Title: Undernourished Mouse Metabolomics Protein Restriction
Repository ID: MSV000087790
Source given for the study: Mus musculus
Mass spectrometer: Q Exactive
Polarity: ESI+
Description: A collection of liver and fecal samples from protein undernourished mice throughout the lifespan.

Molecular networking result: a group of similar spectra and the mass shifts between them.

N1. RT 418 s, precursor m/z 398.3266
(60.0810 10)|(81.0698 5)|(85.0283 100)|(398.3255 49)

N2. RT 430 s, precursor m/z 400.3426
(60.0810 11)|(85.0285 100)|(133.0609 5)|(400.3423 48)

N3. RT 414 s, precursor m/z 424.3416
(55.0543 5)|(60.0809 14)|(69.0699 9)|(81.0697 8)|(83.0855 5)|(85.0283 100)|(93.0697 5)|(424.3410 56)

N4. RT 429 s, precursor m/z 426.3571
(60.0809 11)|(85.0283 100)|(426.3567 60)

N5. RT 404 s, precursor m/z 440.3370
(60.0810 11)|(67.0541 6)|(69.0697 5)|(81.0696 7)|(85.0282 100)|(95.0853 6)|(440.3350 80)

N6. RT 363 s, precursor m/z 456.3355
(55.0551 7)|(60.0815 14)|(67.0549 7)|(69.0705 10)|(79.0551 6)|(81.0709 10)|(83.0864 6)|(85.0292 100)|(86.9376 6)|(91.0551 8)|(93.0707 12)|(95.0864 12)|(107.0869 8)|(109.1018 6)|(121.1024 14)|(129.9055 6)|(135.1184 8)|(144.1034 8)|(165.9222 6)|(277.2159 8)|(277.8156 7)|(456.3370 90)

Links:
N4 = N1 +C2H4 (28.0305)
N2 = N1 +H2 (2.0160)
N5 = N1 +C2H2O (42.0104)
N3 = N1 +C2H2 (26.0150)
N6 = N1 +C2H2O2 (58.0089)

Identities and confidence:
N1: Level 3: CAR 16:1 | C23H43NO4 | [M+H]+.
N4: The ion is C25H48NO4+.
N2: The ion is C23H46NO4+. Class: Fatty Acyls.
N5: CAR 18:2;O, C25H45NO5, [M+H]+; acylcarnitine by its class-specific fragments.
N3: The ion is C25H46NO4+. Class: Fatty Acyls.
N6: Fragment formulas: 85.0292 C4H5O2+, 60.0815 C3H10N+. CAR 18:2;O2, C25H45NO6, [M+H]+; acylcarnitine by its class-specific fragments. The places of the oxygens and of any double bond are not determined.
